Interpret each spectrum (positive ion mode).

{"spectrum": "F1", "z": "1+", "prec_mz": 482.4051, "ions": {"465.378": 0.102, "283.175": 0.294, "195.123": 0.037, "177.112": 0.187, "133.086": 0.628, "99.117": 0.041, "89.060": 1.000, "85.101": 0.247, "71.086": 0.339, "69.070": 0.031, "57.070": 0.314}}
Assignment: Likely formula C25H52O7 ([M+NH4]+, ion C25H56NO7+). Class: Organooxygen compounds. Elutes at 5.5 min.
Ranked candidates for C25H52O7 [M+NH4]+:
CCCCCCCCCCCCCOCCOCCOCCOCCOCCOCCO, p=0.30
CC(C)CCCCCCCCCCOCCOCCOCCOCCOCCOCCO, p=0.11
something else, p=0.59
Peak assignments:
57.070 C4H9+
71.086 C5H11+
85.101 C6H13+
99.117 C7H15+
283.175 C12H27O7+
465.378 C25H53O7+ (loss of NH3)

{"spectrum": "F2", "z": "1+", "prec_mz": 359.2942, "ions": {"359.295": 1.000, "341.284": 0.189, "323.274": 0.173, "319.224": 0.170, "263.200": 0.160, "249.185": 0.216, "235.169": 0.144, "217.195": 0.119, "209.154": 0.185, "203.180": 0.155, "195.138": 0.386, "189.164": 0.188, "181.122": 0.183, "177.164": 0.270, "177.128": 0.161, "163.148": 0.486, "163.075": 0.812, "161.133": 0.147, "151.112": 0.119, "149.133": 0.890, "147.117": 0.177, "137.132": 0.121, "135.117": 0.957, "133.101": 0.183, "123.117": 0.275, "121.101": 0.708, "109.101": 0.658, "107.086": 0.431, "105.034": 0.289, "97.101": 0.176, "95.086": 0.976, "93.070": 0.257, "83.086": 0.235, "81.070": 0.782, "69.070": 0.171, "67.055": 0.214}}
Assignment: [M+H-H2O]+, C24H40O3, CC(CCC(=O)O)C1CCC2C3CCC4CC(O)CCC4(C)C3CCC12C, Lithocholic acid [level 2] Regioisomers cannot be ruled out by MS2. Compound class: Lipids and lipid-like molecules / Steroids and steroid derivatives. Elutes at 5.4 min.
Peak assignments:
67.055 C5H7+
69.070 C5H9+
81.070 C6H9+
83.086 C6H11+
93.070 C7H9+
95.086 C7H11+
107.086 C8H11+
109.101 C8H13+
123.117 C9H15+
135.117 C10H15+
137.132 C10H17+
147.117 C11H15+
149.133 C11H17+
151.112 C10H15O+
161.133 C12H17+
163.148 C12H19+
177.128 C12H17O+
177.164 C13H21+
181.122 C11H17O2+
189.164 C14H21+
195.138 C12H19O2+
203.180 C15H23+
209.154 C13H21O2+
217.195 C16H25+
235.169 C15H23O2+
249.185 C16H25O2+
263.200 C17H27O2+ (loss of C7H12)
323.274 C24H35+ (loss of 2 H2O)
341.284 C24H37O+ (loss of H2O)
359.295 precursor

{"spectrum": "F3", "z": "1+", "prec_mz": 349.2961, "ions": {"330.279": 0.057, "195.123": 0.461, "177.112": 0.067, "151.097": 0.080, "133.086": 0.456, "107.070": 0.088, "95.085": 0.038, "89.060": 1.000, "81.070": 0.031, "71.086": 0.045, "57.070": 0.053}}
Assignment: Likely formula C19H40O5 ([M+H]+, ion C19H41O5+). Class: Organooxygen compounds. Elutes at 5.3 min.
Ranked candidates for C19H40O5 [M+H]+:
2-[2-[2-(2-undecoxyethoxy)ethoxy]ethoxy]ethanol, CCCCCCCCCCCOCCOCCOCCOCCO, p=0.30
2-[2-[2-[2-(3-methyldecoxy)ethoxy]ethoxy]ethoxy]ethanol, CCCCCCCC(C)CCOCCOCCOCCOCCO, p=0.06
2-[2-[2-[2-(2-methyldecoxy)ethoxy]ethoxy]ethoxy]ethanol, CCCCCCCCC(C)COCCOCCOCCOCCO, p=0.05
2-[2-[2-[2-(9-methyldecoxy)ethoxy]ethoxy]ethoxy]ethanol, CC(C)CCCCCCCCOCCOCCOCCOCCO, p=0.04
2-[2-[2-[2-(4-methyldecoxy)ethoxy]ethoxy]ethoxy]ethanol, CCCCCCC(C)CCCOCCOCCOCCOCCO, p=0.03
something else, p=0.52
Peak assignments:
57.070 C4H9+
71.086 C5H11+
107.070 C4H11O3+
151.097 C6H15O4+
195.123 C8H19O5+

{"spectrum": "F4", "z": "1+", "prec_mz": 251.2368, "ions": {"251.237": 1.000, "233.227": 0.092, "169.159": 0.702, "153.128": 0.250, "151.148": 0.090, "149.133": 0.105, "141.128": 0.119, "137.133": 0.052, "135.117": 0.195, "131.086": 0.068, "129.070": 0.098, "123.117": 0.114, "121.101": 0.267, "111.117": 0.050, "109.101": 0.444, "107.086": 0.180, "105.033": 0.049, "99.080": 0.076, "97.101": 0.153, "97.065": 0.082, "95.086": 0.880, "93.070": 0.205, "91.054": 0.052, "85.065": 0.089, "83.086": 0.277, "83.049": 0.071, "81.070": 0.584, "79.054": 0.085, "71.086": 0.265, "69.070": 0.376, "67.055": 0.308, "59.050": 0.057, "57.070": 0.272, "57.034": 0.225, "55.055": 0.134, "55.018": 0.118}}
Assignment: The ion is C17H31O+. Class: Organooxygen compounds. Elutes at 5.4 min.
Peak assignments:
55.018 C3H3O+
55.055 C4H7+
57.034 C3H5O+
57.070 C4H9+
59.050 C3H7O+
67.055 C5H7+
69.070 C5H9+
71.086 C5H11+
79.054 C6H7+
81.070 C6H9+
83.049 C5H7O+
83.086 C6H11+
85.065 C5H9O+
91.054 C7H7+
93.070 C7H9+
95.086 C7H11+
97.065 C6H9O+
97.101 C7H13+
99.080 C6H11O+
107.086 C8H11+
109.101 C8H13+
111.117 C8H15+
123.117 C9H15+
135.117 C10H15+
137.133 C10H17+
141.128 C9H17O+
149.133 C11H17+
151.148 C11H19+
153.128 C10H17O+ (loss of C7H14)
169.159 C11H21O+ (loss of C6H10)
233.227 C17H29+ (loss of H2O)
251.237 precursor

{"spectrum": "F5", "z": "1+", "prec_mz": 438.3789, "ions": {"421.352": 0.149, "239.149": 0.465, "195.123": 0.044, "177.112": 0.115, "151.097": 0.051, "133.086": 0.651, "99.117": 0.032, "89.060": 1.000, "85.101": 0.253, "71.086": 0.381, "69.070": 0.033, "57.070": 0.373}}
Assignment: Likely formula C23H48O6 ([M+NH4]+, ion C23H52NO6+). Class: Organooxygen compounds. Elutes at 5.5 min.
Ranked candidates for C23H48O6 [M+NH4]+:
2-[2-[2-[2-(2-tridecoxyethoxy)ethoxy]ethoxy]ethoxy]ethanol, CCCCCCCCCCCCCOCCOCCOCCOCCOCCO, p=0.30
something else, p=0.70
Peak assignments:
57.070 C4H9+
71.086 C5H11+
85.101 C6H13+
151.097 C6H15O4+
195.123 C8H19O5+
239.149 C10H23O6+
421.352 C23H49O6+ (loss of NH3)

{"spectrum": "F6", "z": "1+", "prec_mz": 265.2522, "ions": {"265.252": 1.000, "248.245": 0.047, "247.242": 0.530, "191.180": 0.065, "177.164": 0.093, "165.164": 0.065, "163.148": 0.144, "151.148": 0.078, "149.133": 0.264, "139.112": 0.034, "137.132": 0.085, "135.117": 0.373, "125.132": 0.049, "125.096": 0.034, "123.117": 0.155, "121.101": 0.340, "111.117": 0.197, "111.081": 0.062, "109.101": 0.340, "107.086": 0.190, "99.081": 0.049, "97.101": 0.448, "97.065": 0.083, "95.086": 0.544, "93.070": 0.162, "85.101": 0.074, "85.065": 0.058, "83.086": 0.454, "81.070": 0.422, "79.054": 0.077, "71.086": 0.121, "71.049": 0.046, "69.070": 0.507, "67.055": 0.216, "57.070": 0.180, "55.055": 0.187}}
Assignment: The ion is C18H33O+. Class: Fatty Acyls. Elutes at 5.4 min.
Peak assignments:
55.055 C4H7+
57.070 C4H9+
67.055 C5H7+
69.070 C5H9+
71.049 C4H7O+
71.086 C5H11+
79.054 C6H7+
81.070 C6H9+
83.086 C6H11+
85.065 C5H9O+
85.101 C6H13+
93.070 C7H9+
95.086 C7H11+
97.065 C6H9O+
97.101 C7H13+
99.081 C6H11O+
107.086 C8H11+
109.101 C8H13+
111.081 C7H11O+
111.117 C8H15+
123.117 C9H15+
125.132 C9H17+
135.117 C10H15+
137.132 C10H17+
139.112 C9H15O+
149.133 C11H17+
151.148 C11H19+
163.148 C12H19+
165.164 C12H21+
177.164 C13H21+ (loss of C5H12O)
191.180 C14H23+ (loss of C4H10O)
247.242 C18H31+ (loss of H2O)
265.252 precursor

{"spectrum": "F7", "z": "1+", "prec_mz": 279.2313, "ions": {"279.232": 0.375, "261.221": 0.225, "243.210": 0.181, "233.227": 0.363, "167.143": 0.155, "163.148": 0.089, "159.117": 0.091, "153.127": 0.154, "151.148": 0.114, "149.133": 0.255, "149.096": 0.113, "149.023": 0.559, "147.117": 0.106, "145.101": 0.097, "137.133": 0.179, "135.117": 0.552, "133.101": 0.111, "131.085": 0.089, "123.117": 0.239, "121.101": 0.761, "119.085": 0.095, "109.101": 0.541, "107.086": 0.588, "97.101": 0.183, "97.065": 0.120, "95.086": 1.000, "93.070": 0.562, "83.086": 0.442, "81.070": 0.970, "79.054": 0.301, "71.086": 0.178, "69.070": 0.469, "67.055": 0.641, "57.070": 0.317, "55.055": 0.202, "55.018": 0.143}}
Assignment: The ion is C18H31O2+. Class: Fatty Acyls. Possibly formed in the source. Elutes at 5.4 min.
Peak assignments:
55.018 C3H3O+
55.055 C4H7+
57.070 C4H9+
67.055 C5H7+
69.070 C5H9+
71.086 C5H11+
79.054 C6H7+
81.070 C6H9+
83.086 C6H11+
93.070 C7H9+
95.086 C7H11+
97.065 C6H9O+
97.101 C7H13+
107.086 C8H11+
109.101 C8H13+
119.085 C9H11+
123.117 C9H15+
131.085 C10H11+
135.117 C10H15+
137.133 C10H17+
145.101 C11H13+
147.117 C11H15+
149.096 C10H13O+
149.133 C11H17+
151.148 C11H19+
153.127 C10H17O+
163.148 C12H19+
167.143 C11H19O+
233.227 C17H29+ (loss of CH2O2)
243.210 C18H27+ (loss of 2 H2O)
261.221 C18H29O+ (loss of H2O)
279.232 precursor

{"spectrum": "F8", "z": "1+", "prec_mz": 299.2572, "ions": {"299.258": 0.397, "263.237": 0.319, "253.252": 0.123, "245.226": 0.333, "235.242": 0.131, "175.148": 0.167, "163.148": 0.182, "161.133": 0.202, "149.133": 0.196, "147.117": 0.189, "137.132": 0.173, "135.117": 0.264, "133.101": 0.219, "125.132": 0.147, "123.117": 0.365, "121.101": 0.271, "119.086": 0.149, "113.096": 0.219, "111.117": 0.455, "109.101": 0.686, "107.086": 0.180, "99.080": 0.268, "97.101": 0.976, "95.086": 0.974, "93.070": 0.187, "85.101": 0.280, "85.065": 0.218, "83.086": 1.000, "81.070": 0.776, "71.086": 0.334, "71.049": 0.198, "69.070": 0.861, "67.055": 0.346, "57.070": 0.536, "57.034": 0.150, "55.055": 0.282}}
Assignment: The ion is C18H35O3+. Elutes at 5.4 min.
Peak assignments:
55.055 C4H7+
57.034 C3H5O+
57.070 C4H9+
67.055 C5H7+
69.070 C5H9+
71.049 C4H7O+
71.086 C5H11+
81.070 C6H9+
83.086 C6H11+
85.065 C5H9O+
85.101 C6H13+
93.070 C7H9+
95.086 C7H11+
97.101 C7H13+
99.080 C6H11O+
107.086 C8H11+
109.101 C8H13+
111.117 C8H15+
113.096 C7H13O+
119.086 C9H11+
123.117 C9H15+
125.132 C9H17+
135.117 C10H15+
137.132 C10H17+
147.117 C11H15+
149.133 C11H17+
161.133 C12H17+
163.148 C12H19+
235.242 C17H31+ (loss of CH2O2 + H2O)
245.226 C18H29+ (loss of 3 H2O)
253.252 C17H33O+ (loss of CH2O2)
263.237 C18H31O+ (loss of 2 H2O)
299.258 precursor

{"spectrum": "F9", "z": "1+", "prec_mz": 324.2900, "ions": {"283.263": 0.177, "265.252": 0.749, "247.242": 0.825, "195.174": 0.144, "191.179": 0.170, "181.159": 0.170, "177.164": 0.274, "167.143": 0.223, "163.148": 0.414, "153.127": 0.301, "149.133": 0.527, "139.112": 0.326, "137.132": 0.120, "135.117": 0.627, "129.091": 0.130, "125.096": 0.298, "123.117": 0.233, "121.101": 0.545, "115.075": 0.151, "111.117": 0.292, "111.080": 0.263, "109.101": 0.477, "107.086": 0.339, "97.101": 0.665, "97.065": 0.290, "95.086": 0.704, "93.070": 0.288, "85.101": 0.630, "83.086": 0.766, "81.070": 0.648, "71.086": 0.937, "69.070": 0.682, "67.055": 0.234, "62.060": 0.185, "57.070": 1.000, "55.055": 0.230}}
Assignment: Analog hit: FA 18:1 amide | [M+H]+ | delta +42.0106 | +C2H2O. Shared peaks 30, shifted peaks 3. Formula C20H37NO2, [M+H]+. Probably an acetyl group added; the site is not known. Treat the relationship as a lead only. Elutes at 5.4 min.
Peak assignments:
55.055 C4H7+
57.070 C4H9+
67.055 C5H7+
69.070 C5H9+
71.086 C5H11+
81.070 C6H9+
83.086 C6H11+
85.101 C6H13+
93.070 C7H9+
95.086 C7H11+
97.065 C6H9O+
97.101 C7H13+
107.086 C8H11+
109.101 C8H13+
111.080 C7H11O+
111.117 C8H15+
123.117 C9H15+
135.117 C10H15+
137.132 C10H17+
139.112 C9H15O+
149.133 C11H17+
153.127 C10H17O+
163.148 C12H19+
167.143 C11H19O+
177.164 C13H21+
191.179 C14H23+
195.174 C13H23O+
247.242 C18H31+ (loss of C2H7NO2)
265.252 C18H33O+ (loss of C2H5NO)

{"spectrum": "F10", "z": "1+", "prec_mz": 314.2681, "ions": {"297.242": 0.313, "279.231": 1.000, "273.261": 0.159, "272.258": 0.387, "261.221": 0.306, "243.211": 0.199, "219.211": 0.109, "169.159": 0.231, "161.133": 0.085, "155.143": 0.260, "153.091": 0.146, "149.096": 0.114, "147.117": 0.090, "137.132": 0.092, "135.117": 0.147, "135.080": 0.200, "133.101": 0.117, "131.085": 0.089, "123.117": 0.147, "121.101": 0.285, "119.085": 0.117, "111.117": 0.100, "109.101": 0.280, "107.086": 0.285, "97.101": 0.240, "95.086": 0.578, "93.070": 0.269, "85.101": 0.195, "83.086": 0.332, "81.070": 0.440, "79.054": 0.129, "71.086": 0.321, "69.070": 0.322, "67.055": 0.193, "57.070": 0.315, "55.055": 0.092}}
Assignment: The ion is C18H36NO3+. Elutes at 5.5 min.
Peak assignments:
55.055 C4H7+
57.070 C4H9+
67.055 C5H7+
69.070 C5H9+
71.086 C5H11+
79.054 C6H7+
81.070 C6H9+
83.086 C6H11+
85.101 C6H13+
93.070 C7H9+
95.086 C7H11+
97.101 C7H13+
107.086 C8H11+
109.101 C8H13+
111.117 C8H15+
119.085 C9H11+
123.117 C9H15+
131.085 C10H11+
135.080 C9H11O+
135.117 C10H15+
137.132 C10H17+
147.117 C11H15+
149.096 C10H13O+
153.091 C9H13O2+
155.143 C10H19O+
161.133 C12H17+
169.159 C11H21O+
219.211 C16H27+ (loss of C2H9NO3)
243.211 C18H27+ (loss of H9NO3)
261.221 C18H29O+ (loss of 2 H2O + NH3)
272.258 C16H34NO2+ (loss of C2H2O)
279.231 C18H31O2+ (loss of H2O + NH3)
297.242 C18H33O3+ (loss of NH3)

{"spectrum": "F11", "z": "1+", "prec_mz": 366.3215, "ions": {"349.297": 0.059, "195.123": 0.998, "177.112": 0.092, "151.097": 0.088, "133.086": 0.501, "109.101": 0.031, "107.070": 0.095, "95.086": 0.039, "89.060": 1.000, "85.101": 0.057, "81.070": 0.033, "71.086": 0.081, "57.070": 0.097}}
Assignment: Likely formula C19H40O5 ([M+NH4]+, ion C19H44NO5+). Class: Organooxygen compounds. Elutes at 5.3 min.
Ranked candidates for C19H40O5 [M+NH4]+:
2-[2-[2-(2-undecoxyethoxy)ethoxy]ethoxy]ethanol, CCCCCCCCCCCOCCOCCOCCOCCO, p=0.49
something else, p=0.51
Peak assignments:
57.070 C4H9+
71.086 C5H11+
85.101 C6H13+
107.070 C4H11O3+
151.097 C6H15O4+
195.123 C8H19O5+
349.297 C19H41O5+ (loss of NH3)

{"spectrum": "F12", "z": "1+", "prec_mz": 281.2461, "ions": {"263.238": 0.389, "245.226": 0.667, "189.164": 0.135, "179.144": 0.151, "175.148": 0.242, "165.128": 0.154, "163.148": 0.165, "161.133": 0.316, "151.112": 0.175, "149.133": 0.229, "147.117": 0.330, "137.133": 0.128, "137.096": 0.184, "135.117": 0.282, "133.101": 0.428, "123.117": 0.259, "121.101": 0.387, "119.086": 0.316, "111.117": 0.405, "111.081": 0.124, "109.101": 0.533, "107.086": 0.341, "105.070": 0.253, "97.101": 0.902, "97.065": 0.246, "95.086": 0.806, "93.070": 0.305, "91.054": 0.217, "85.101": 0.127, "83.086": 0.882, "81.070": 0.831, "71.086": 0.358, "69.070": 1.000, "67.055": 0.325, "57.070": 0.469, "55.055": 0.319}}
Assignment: The ion is C18H33O2+. Class: Fatty Acyls. Elutes at 5.3 min.
Peak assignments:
55.055 C4H7+
57.070 C4H9+
67.055 C5H7+
69.070 C5H9+
71.086 C5H11+
81.070 C6H9+
83.086 C6H11+
85.101 C6H13+
91.054 C7H7+
93.070 C7H9+
95.086 C7H11+
97.065 C6H9O+
97.101 C7H13+
105.070 C8H9+
107.086 C8H11+
109.101 C8H13+
111.081 C7H11O+
111.117 C8H15+
119.086 C9H11+
123.117 C9H15+
135.117 C10H15+
137.096 C9H13O+
137.133 C10H17+
147.117 C11H15+
149.133 C11H17+
151.112 C10H15O+
163.148 C12H19+
165.128 C11H17O+
179.144 C12H19O+
245.226 C18H29+ (loss of 2 H2O)
263.238 C18H31O+ (loss of H2O)

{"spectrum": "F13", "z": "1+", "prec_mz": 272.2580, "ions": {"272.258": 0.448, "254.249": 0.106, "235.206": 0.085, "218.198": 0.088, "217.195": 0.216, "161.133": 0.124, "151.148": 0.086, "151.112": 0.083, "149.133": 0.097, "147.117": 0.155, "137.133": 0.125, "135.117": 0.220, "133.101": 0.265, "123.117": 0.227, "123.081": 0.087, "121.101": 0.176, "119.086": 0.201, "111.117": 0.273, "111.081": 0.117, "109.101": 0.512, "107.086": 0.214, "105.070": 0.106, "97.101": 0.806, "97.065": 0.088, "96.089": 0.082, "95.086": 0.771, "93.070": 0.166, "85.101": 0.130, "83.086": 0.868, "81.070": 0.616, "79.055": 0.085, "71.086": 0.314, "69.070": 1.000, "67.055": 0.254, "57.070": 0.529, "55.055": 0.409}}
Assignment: Level 3: related to FA 16:1, with +H3N (+17.0265 Da). 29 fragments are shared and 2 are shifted. That gives C16H34NO2+. Probably ammonia added, most simply the ammonium adduct of the same compound; the site is not known. The scaffold is a hypothesis. May be an in-source fragment of F10. Elutes at 5.5 min.
Peak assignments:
55.055 C4H7+
57.070 C4H9+
67.055 C5H7+
69.070 C5H9+
71.086 C5H11+
79.055 C6H7+
81.070 C6H9+
83.086 C6H11+
85.101 C6H13+
93.070 C7H9+
95.086 C7H11+
97.065 C6H9O+
97.101 C7H13+
107.086 C8H11+
109.101 C8H13+
111.081 C7H11O+
111.117 C8H15+
123.117 C9H15+
135.117 C10H15+
137.133 C10H17+
149.133 C11H17+
254.249 C16H32NO+ (loss of H2O)
272.258 precursor

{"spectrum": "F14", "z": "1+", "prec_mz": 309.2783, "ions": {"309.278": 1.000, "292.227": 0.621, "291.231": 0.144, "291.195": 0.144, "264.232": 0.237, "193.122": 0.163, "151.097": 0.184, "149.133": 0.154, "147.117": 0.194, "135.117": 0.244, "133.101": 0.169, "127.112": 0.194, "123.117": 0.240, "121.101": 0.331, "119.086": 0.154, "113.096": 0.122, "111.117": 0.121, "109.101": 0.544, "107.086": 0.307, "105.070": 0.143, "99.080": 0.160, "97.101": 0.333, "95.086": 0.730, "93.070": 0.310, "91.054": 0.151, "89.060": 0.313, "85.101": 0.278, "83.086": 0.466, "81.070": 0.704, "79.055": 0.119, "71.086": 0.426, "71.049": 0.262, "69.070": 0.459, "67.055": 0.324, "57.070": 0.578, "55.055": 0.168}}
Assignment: The ion is C20H37O2+. Elutes at 5.4 min.
Peak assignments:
55.055 C4H7+
57.070 C4H9+
67.055 C5H7+
69.070 C5H9+
71.049 C4H7O+
71.086 C5H11+
79.055 C6H7+
81.070 C6H9+
83.086 C6H11+
85.101 C6H13+
91.054 C7H7+
93.070 C7H9+
95.086 C7H11+
97.101 C7H13+
99.080 C6H11O+
105.070 C8H9+
107.086 C8H11+
109.101 C8H13+
111.117 C8H15+
113.096 C7H13O+
119.086 C9H11+
123.117 C9H15+
127.112 C8H15O+
135.117 C10H15+
147.117 C11H15+
149.133 C11H17+
309.278 precursor

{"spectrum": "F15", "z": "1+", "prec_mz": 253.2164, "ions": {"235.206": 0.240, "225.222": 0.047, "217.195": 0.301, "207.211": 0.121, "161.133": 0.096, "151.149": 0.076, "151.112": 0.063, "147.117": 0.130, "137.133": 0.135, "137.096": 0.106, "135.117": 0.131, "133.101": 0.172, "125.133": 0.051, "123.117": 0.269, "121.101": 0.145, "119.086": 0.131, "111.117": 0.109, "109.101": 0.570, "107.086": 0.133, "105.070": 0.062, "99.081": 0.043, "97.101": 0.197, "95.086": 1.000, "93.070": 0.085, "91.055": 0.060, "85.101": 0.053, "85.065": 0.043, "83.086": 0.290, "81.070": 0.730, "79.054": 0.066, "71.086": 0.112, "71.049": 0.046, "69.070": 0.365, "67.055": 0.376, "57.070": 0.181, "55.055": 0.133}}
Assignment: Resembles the [M+H-2H2O]+ spectrum of 8-hydroxy-8-(3-octyloxiran-2-yl)octanoic acid (CCCCCCCCC1OC1C(O)CCCCCCC(=O)O, m/z 279.2319); the precursor differs by -C2H2. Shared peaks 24, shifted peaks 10. Ion formula C16H29O2+. The link is tentative. Elutes at 5.4 min.
Peak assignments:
55.055 C4H7+
57.070 C4H9+
67.055 C5H7+
69.070 C5H9+
71.086 C5H11+
79.054 C6H7+
81.070 C6H9+
83.086 C6H11+
85.065 C5H9O+
85.101 C6H13+
91.055 C7H7+
93.070 C7H9+
95.086 C7H11+
97.101 C7H13+
105.070 C8H9+
107.086 C8H11+
109.101 C8H13+
111.117 C8H15+
119.086 C9H11+
123.117 C9H15+
125.133 C9H17+
135.117 C10H15+
137.096 C9H13O+
137.133 C10H17+
151.112 C10H15O+
151.149 C11H19+
207.211 C15H27+ (loss of CH2O2)
217.195 C16H25+ (loss of 2 H2O)
235.206 C16H27O+ (loss of H2O)

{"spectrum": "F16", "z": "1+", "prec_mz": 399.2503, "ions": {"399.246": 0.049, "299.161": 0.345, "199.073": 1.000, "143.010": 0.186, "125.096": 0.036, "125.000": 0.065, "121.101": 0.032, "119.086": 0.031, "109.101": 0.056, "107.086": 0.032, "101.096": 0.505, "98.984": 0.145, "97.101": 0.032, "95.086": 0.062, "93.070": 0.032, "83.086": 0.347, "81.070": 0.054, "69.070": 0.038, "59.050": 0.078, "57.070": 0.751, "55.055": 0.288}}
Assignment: [M+H]+ of C18H39O7P: Tri(butoxyethyl)phosphate, CCCCOCCOP(=O)(OCCOCCCC)OCCOCCCC. Class: Organic phosphoric acids and derivatives. Elutes at 5.3 min.
Ranked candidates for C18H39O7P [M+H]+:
Tri(butoxyethyl)phosphate, CCCCOCCOP(=O)(OCCOCCCC)OCCOCCCC, p=0.95
something else, p=0.05
Peak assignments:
55.055 C4H7+
57.070 C4H9+ (piece *CCCC)
59.050 C3H7O+
81.070 C6H9+
83.086 C6H11+
95.086 C7H11+
98.984 H4O4P+
101.096 C6H13O+ (piece *CCOCCCC)
109.101 C8H13+
125.000 C2H6O4P+
143.010 C2H8O5P+
199.073 C6H16O5P+
299.161 C12H28O6P+ (piece *OP(=O)(OCCOCCCC)OCCOCCCC)

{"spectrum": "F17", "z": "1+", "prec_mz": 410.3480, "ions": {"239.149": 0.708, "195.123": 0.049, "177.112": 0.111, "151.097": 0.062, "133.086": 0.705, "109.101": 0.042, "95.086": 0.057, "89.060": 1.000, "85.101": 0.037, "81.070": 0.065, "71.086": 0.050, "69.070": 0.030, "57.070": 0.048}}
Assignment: Likely formula C21H44O6 ([M+NH4]+, ion C21H48NO6+). Class: Organooxygen compounds. Elutes at 5.3 min.
Ranked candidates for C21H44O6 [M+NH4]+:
2-[2-[2-[2-(2-undecoxyethoxy)ethoxy]ethoxy]ethoxy]ethanol, CCCCCCCCCCCOCCOCCOCCOCCOCCO, p=0.23
CCCCCCCCCC(C)OCCOCCOCCOCCOCCO, p=0.13
something else, p=0.64
Peak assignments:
57.070 C4H9+
71.086 C5H11+
81.070 C6H9+
95.086 C7H11+
109.101 C8H13+
151.097 C6H15O4+
195.123 C8H19O5+
239.149 C10H23O6+

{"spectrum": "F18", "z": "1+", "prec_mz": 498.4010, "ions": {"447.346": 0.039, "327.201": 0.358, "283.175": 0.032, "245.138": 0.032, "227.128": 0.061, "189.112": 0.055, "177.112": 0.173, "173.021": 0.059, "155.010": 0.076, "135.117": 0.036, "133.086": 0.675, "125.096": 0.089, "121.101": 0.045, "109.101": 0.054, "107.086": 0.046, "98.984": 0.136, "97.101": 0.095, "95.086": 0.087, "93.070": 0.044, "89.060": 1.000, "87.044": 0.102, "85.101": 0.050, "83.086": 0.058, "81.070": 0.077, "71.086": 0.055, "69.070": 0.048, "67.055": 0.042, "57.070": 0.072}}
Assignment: Likely formula C25H52O8 ([M+NH4]+, ion C25H56NO8+). Class: Organooxygen compounds. Elutes at 5.3 min.
Ranked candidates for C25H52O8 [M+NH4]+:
CCCCCCCCCCCOCCOCCOCCOCCOCCOCCOCCO, p=0.10
CCCCCCCCCC(C)OCCOCCOCCOCCOCCOCCOCCO (in silico), p=0.03
something else, p=0.87
Peak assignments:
57.070 C4H9+
67.055 C5H7+
69.070 C5H9+
71.086 C5H11+
81.070 C6H9+
83.086 C6H11+
85.101 C6H13+
87.044 C4H7O2+
89.060 C4H9O2+
93.070 C7H9+
95.086 C7H11+
97.101 C7H13+
107.086 C8H11+
109.101 C8H13+
177.112 C8H17O4+
189.112 C9H17O4+
227.128 C12H19O4+
327.201 C14H31O8+

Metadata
Source: Homo sapiens
Instrument: Q Exactive
Sample metadata: method: C18 positive ESI, Q Exactive; extract: ethanol-water (9:1); clinical group: healthy; material: nasal cavity
Title: Amerindians UrbanizationGradient
Tags: feces, urine, skin, urban
